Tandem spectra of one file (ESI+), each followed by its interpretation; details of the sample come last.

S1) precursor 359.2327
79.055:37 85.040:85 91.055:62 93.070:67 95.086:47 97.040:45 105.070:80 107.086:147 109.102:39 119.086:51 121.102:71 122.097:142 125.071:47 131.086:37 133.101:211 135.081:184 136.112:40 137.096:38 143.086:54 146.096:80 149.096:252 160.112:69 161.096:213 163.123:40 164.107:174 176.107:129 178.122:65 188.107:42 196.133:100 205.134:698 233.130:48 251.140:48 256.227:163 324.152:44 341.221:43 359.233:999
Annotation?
Ion C21H31N2O3+, likely [M+H]+ of C21H30N2O3; structure open. It comes off at 5.5 min.
Peak formulas, by exact mass: 79.055: C6H7+; 85.040: C3H5N2O+; 91.055: C7H7+; 93.070: C7H9+; 95.086: C7H11+; 97.040: C4H5N2O+; 105.070: C8H9+; 107.086: C8H11+; 109.102: C8H13+; 119.086: C9H11+; 121.102: C9H13+; 122.097: C8H12N+; 125.071: C6H9N2O+; 131.086: C10H11+; 133.101: C10H13+; 135.081: C9H11O+; 136.112: C9H14N+; 137.096: C9H13O+; 143.086: C11H11+; 146.096: C10H12N+; 149.096: C10H13O+; 160.112: C11H14N+; 161.096: C11H13O+; 163.123: C10H15N2+; 164.107: C10H14NO+; 176.107: C11H14NO+; 178.122: C11H16NO+; 188.107: C12H14NO+; 196.133: C11H18NO2+; 205.134: C12H17N2O+; 233.130: C13H17N2O2+; 251.140: C13H19N2O3+; 359.233: precursor

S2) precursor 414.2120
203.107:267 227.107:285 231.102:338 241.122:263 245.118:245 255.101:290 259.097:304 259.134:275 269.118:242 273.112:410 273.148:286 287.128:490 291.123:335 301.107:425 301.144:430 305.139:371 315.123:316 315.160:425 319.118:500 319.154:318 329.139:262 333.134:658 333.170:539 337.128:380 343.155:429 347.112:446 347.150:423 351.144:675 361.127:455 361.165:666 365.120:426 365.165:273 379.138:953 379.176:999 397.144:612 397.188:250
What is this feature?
Composition C20H32NO8+; not identified further. It comes off at 5.5 min.
Peak formulas, by exact mass: 203.107: C13H15O2+; 227.107: C15H15O2+; 269.118: C17H17O3+; 273.148: C17H21O3+; 287.128: C17H19O4+; 301.107: C17H17O5+; 301.144: C18H21O4+; 305.139: C17H21O5+; 315.123: C18H19O5+; 315.160: C19H23O4+; 319.118: C17H19O6+; 319.154: C18H23O5+; 329.139: C19H21O5+; 333.134: C18H21O6+; 333.170: C19H25O5+; 337.128: C17H21O7+; 343.155: C20H23O5+; 347.150: C19H23O6+; 351.144: C18H23O7+; 361.165: C20H25O6+; 379.176: C20H27O7+

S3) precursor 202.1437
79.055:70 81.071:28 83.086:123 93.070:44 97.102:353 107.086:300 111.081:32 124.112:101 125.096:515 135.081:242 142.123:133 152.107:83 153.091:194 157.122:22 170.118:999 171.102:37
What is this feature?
Composition C10H20NO3+; not identified further. Likely class: Fatty Acyls. It comes off at 5.5 min.
Peak formulas, by exact mass: 79.055: C6H7+; 83.086: C6H11+; 93.070: C7H9+; 97.102: C7H13+; 107.086: C8H11+; 124.112: C8H14N+; 125.096: C8H13O+; 135.081: C9H11O+; 142.123: C8H16NO+; 152.107: C9H14NO+; 153.091: C9H13O2+; 170.118: C9H16NO2+

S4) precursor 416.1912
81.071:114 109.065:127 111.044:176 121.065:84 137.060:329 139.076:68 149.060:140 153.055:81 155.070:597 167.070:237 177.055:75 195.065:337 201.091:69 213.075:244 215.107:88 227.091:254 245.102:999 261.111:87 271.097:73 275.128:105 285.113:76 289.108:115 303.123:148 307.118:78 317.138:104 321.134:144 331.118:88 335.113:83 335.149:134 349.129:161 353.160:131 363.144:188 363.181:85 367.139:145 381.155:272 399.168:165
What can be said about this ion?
Ion C19H30NO9+, likely [M+NH4]+ of C19H26O9; structure open. It comes off at 5.6 min.
Peak formulas, by exact mass: 81.071: C6H9+; 109.065: C7H9O+; 111.044: C6H7O2+; 121.065: C8H9O+; 137.060: C8H9O2+; 139.076: C8H11O2+; 149.060: C9H9O2+; 153.055: C8H9O3+; 155.070: C8H11O3+; 167.070: C9H11O3+; 177.055: C10H9O3+; 195.065: C10H11O4+; 201.091: C13H13O2+; 213.075: C10H13O5+; 215.107: C14H15O2+; 227.091: C11H15O5+; 245.102: C11H17O6+; 271.097: C16H15O4+; 275.128: C16H19O4+; 285.113: C17H17O4+; 289.108: C16H17O5+; 303.123: C17H19O5+; 307.118: C16H19O6+; 317.138: C18H21O5+; 321.134: C17H21O6+; 331.118: C18H19O6+; 335.113: C17H19O7+; 335.149: C18H23O6+; 349.129: C18H21O7+; 353.160: C18H25O7+; 363.144: C19H23O7+; 367.139: C18H23O8+; 381.155: C19H25O8+

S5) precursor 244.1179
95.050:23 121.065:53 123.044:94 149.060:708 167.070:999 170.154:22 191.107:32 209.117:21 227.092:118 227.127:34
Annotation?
Composition C11H18NO5+; not identified further. It comes off at 5.6 min.
Peak formulas, by exact mass: 121.065: C8H9O+; 123.044: C7H7O2+; 149.060: C9H9O2+; 167.070: C9H11O3+; 227.092: C11H15O5+

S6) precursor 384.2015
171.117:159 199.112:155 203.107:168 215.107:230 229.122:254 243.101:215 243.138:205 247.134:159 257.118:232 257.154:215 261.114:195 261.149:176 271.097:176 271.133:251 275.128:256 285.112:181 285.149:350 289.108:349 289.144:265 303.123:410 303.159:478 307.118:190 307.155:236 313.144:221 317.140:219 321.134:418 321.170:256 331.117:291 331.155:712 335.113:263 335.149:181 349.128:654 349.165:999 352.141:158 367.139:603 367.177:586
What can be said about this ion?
Ion C19H30NO7+, likely [M+NH4]+ of C19H26O7; structure open. It comes off at 5.6 min.
Peak formulas, by exact mass: 171.117: C13H15+; 199.112: C14H15O+; 203.107: C13H15O2+; 243.138: C16H19O2+; 247.134: C15H19O3+; 257.118: C16H17O3+; 257.154: C17H21O2+; 261.149: C16H21O3+; 271.097: C16H15O4+; 271.133: C17H19O3+; 275.128: C16H19O4+; 285.112: C17H17O4+; 285.149: C18H21O3+; 289.108: C16H17O5+; 289.144: C17H21O4+; 303.123: C17H19O5+; 303.159: C18H23O4+; 307.118: C16H19O6+; 307.155: C17H23O5+; 313.144: C19H21O4+; 317.140: C18H21O5+; 321.134: C17H21O6+; 321.170: C18H25O5+; 331.155: C19H23O5+; 335.149: C18H23O6+; 349.165: C19H25O6+; 367.177: C19H27O7+

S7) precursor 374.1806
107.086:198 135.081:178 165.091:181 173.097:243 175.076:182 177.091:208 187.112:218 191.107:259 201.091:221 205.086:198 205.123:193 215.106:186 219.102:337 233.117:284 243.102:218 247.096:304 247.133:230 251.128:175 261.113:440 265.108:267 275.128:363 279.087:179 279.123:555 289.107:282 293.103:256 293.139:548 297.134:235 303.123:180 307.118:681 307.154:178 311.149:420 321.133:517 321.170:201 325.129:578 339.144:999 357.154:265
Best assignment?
Ion C17H28NO8+, likely [M+NH4]+ of C17H24O8; structure open. It comes off at 5.7 min.
Peak formulas, by exact mass: 107.086: C8H11+; 135.081: C9H11O+; 165.091: C10H13O2+; 173.097: C12H13O+; 175.076: C11H11O2+; 177.091: C11H13O2+; 187.112: C13H15O+; 191.107: C12H15O2+; 201.091: C13H13O2+; 205.086: C12H13O3+; 205.123: C13H17O2+; 215.106: C14H15O2+; 233.117: C14H17O3+; 243.102: C15H15O3+; 247.096: C14H15O4+; 247.133: C15H19O3+; 251.128: C14H19O4+; 261.113: C15H17O4+; 265.108: C14H17O5+; 275.128: C16H19O4+; 279.087: C14H15O6+; 279.123: C15H19O5+; 289.107: C16H17O5+; 293.103: C15H17O6+; 293.139: C16H21O5+; 297.134: C15H21O6+; 303.123: C17H19O5+; 307.118: C16H19O6+; 311.149: C16H23O6+; 321.133: C17H21O6+; 325.129: C16H21O7+; 339.144: C17H23O7+; 357.154: C17H25O8+

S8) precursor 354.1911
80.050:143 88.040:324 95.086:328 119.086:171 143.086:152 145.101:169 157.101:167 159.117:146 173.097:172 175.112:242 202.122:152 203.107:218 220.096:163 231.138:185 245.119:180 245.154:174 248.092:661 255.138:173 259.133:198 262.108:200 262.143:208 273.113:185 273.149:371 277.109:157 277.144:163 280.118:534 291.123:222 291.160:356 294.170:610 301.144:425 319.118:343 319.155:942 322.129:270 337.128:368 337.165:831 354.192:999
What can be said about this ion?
Composition C18H28NO6+; not identified further. It comes off at 5.7 min.
Peak formulas, by exact mass: 80.050: C5H6N+; 88.040: C3H6NO2+; 95.086: C7H11+; 119.086: C9H11+; 143.086: C11H11+; 145.101: C11H13+; 157.101: C12H13+; 159.117: C12H15+; 173.097: C12H13O+; 175.112: C12H15O+; 203.107: C13H15O2+; 231.138: C15H19O2+; 245.154: C16H21O2+; 255.138: C17H19O2+; 259.133: C16H19O3+; 273.113: C16H17O4+; 273.149: C17H21O3+; 277.144: C16H21O4+; 280.118: C14H18NO5+; 291.123: C16H19O5+; 291.160: C17H23O4+; 294.170: C16H24NO4+; 301.144: C18H21O4+; 319.155: C18H23O5+; 337.165: C18H25O6+; 354.192: precursor

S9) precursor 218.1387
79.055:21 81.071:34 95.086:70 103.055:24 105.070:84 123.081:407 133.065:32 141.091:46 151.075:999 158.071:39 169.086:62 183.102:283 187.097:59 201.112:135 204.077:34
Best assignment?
Composition C10H20NO4+; not identified further. It comes off at 5.7 min.
Peak formulas, by exact mass: 95.086: C7H11+; 105.070: C8H9+; 123.081: C8H11O+; 141.091: C8H13O2+; 151.075: C9H11O2+; 169.086: C9H13O3+; 183.102: C10H15O3+; 187.097: C9H15O4+; 201.112: C10H17O4+

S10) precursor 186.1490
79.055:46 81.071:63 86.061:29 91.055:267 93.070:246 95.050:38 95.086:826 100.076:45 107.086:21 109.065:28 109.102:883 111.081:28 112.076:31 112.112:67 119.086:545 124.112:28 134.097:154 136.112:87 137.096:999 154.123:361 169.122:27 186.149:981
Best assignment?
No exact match. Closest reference: gabapentin, NCC1(CC(=O)O)CCCCC1 ([M+H]+ 172.1332), shifted by +14.0157 (+CH2). 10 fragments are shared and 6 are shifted. Likely C10H19NO2, observed as [M+H]+. Treat the relationship as a lead only. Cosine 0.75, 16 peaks. It comes off at 5.8 min.
Peak formulas, by exact mass: 79.055: C6H7+; 81.071: C6H9+; 91.055: C7H7+; 93.070: C7H9+; 95.086: C7H11+; 107.086: C8H11+; 109.102: C8H13+; 112.112: C7H14N+; 119.086: C9H11+; 124.112: C8H14N+; 136.112: C9H14N+; 137.096: C9H13O+; 154.123: C9H16NO+; 186.149: precursor

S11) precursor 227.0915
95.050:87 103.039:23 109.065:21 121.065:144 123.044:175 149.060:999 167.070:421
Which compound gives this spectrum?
Ion C11H15O5+, likely [M+H]+ of C11H14O5; structure open. It comes off at 5.8 min.
Peak formulas, by exact mass: 95.050: C6H7O+; 121.065: C8H9O+; 123.044: C7H7O2+; 149.060: C9H9O2+; 167.070: C9H11O3+

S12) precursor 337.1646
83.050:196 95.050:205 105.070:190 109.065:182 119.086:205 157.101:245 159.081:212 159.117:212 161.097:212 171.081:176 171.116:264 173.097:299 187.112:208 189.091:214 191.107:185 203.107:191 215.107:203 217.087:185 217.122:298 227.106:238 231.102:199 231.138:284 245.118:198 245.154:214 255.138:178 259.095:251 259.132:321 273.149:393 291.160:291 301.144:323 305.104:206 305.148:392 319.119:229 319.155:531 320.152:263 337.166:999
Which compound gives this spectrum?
Composition C18H25O6+; not identified further. It comes off at 5.8 min.
Peak formulas, by exact mass: 83.050: C5H7O+; 95.050: C6H7O+; 105.070: C8H9+; 109.065: C7H9O+; 119.086: C9H11+; 157.101: C12H13+; 159.081: C11H11O+; 159.117: C12H15+; 161.097: C11H13O+; 171.081: C12H11O+; 171.116: C13H15+; 173.097: C12H13O+; 187.112: C13H15O+; 189.091: C12H13O2+; 191.107: C12H15O2+; 203.107: C13H15O2+; 215.107: C14H15O2+; 217.087: C13H13O3+; 217.122: C14H17O2+; 231.102: C14H15O3+; 231.138: C15H19O2+; 245.118: C15H17O3+; 245.154: C16H21O2+; 255.138: C17H19O2+; 259.132: C16H19O3+; 273.149: C17H21O3+; 291.160: C17H23O4+; 301.144: C18H21O4+; 319.155: C18H23O5+; 337.166: precursor

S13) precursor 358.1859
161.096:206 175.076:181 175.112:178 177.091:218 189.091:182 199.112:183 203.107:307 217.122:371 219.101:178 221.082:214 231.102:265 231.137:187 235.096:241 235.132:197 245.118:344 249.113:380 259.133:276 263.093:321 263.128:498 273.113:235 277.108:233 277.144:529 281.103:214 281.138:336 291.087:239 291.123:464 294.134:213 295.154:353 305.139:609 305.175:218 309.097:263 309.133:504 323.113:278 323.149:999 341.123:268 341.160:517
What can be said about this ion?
Composition C17H28NO7+; not identified further. It comes off at 5.8 min.
Peak formulas, by exact mass: 161.096: C11H13O+; 175.076: C11H11O2+; 175.112: C12H15O+; 177.091: C11H13O2+; 189.091: C12H13O2+; 199.112: C14H15O+; 217.122: C14H17O2+; 231.102: C14H15O3+; 245.118: C15H17O3+; 249.113: C14H17O4+; 259.133: C16H19O3+; 263.093: C14H15O5+; 263.128: C15H19O4+; 273.113: C16H17O4+; 277.108: C15H17O5+; 277.144: C16H21O4+; 281.103: C14H17O6+; 281.138: C15H21O5+; 291.123: C16H19O5+; 294.134: C15H20NO5+; 295.154: C16H23O5+; 305.139: C17H21O5+; 309.133: C16H21O6+; 323.149: C17H23O6+; 341.160: C17H25O7+

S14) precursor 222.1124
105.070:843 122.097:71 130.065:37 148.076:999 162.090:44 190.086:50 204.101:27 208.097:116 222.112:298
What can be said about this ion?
Ion C12H16NO3+, likely [M+H]+ of C12H15NO3; structure open. It comes off at 5.9 min.
Peak formulas, by exact mass: 105.070: C8H9+; 122.097: C8H12N+; 148.076: C9H10NO+; 190.086: C11H12NO2+; 208.097: C11H14NO3+; 222.112: precursor
Possible structures for C12H15NO3 [M+H]+ (probability): 0.18 methyl 3-oxo-3-(2-phenylethylamino)propanoate, COC(=O)CC(=O)NCCc1ccccc1; 0.04 O=C(O)CCC(=O)NCCc1ccccc1; 0.78 not listed

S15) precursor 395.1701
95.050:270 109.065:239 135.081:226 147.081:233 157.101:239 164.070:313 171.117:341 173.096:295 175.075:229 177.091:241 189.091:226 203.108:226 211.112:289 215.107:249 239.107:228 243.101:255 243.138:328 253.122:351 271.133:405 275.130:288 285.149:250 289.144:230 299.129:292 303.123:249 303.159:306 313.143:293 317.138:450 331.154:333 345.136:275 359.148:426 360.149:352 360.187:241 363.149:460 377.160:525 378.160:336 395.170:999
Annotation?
Composition C20H27O8+; not identified further. It comes off at 5.9 min.
Peak formulas, by exact mass: 95.050: C6H7O+; 109.065: C7H9O+; 135.081: C9H11O+; 147.081: C10H11O+; 157.101: C12H13+; 171.117: C13H15+; 173.096: C12H13O+; 175.075: C11H11O2+; 177.091: C11H13O2+; 189.091: C12H13O2+; 203.108: C13H15O2+; 211.112: C15H15O+; 215.107: C14H15O2+; 243.101: C15H15O3+; 243.138: C16H19O2+; 253.122: C17H17O2+; 271.133: C17H19O3+; 285.149: C18H21O3+; 289.144: C17H21O4+; 299.129: C18H19O4+; 303.123: C17H19O5+; 303.159: C18H23O4+; 313.143: C19H21O4+; 317.138: C18H21O5+; 331.154: C19H23O5+; 359.148: C20H23O6+; 377.160: C20H25O7+; 395.170: precursor

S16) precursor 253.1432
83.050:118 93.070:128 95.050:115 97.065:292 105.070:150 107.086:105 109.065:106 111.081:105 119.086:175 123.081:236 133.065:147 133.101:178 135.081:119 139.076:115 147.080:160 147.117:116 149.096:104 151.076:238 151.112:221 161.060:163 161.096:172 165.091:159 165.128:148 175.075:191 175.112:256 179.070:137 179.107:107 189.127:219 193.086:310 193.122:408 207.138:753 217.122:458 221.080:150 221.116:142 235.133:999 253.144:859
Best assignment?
Ion C14H21O4+, likely [M+H]+ of C14H20O4; structure open. It comes off at 6.0 min.
Peak formulas, by exact mass: 83.050: C5H7O+; 93.070: C7H9+; 95.050: C6H7O+; 97.065: C6H9O+; 105.070: C8H9+; 107.086: C8H11+; 109.065: C7H9O+; 111.081: C7H11O+; 119.086: C9H11+; 123.081: C8H11O+; 133.065: C9H9O+; 133.101: C10H13+; 135.081: C9H11O+; 139.076: C8H11O2+; 147.080: C10H11O+; 147.117: C11H15+; 149.096: C10H13O+; 151.076: C9H11O2+; 151.112: C10H15O+; 161.096: C11H13O+; 165.091: C10H13O2+; 165.128: C11H17O+; 175.075: C11H11O2+; 175.112: C12H15O+; 179.070: C10H11O3+; 179.107: C11H15O2+; 189.127: C13H17O+; 193.086: C11H13O3+; 193.122: C12H17O2+; 207.138: C13H19O2+; 217.122: C14H17O2+; 235.133: C14H19O3+; 253.144: precursor

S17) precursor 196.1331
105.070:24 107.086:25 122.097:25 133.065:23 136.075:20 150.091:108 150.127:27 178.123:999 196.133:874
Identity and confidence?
Composition C11H18NO2+; not identified further. It comes off at 6.0 min.
Peak formulas, by exact mass: 150.091: C9H12NO+; 178.123: C11H16NO+; 196.133: precursor

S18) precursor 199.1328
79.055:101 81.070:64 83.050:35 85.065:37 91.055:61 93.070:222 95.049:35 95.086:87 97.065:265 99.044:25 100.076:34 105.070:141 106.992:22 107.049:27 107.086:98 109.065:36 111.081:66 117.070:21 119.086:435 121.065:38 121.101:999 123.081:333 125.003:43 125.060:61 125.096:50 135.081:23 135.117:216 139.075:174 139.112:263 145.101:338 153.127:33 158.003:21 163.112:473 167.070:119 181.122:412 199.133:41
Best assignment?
Ion C11H19O3+, likely [M+H]+ of C11H18O3; structure open. It comes off at 6.0 min.
Peak formulas, by exact mass: 79.055: C6H7+; 81.070: C6H9+; 91.055: C7H7+; 93.070: C7H9+; 95.086: C7H11+; 97.065: C6H9O+; 105.070: C8H9+; 107.086: C8H11+; 111.081: C7H11O+; 119.086: C9H11+; 121.101: C9H13+; 123.081: C8H11O+; 125.060: C7H9O2+; 125.096: C8H13O+; 135.117: C10H15+; 139.075: C8H11O2+; 139.112: C9H15O+; 145.101: C11H13+; 163.112: C11H15O+; 181.122: C11H17O2+; 199.133: precursor

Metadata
Acquired on: Q Exactive
Study design: Marine dissolved organic matter from surface seawater at a pier was analysed by two-dimensional LC-MS/MS. Fractions from the first-dimension separation and pooled samples were measured, with blanks for background.
Sample: run type: pooled QC; method: acidic mobile phase
Data set: 2D-DOM I
Keywords: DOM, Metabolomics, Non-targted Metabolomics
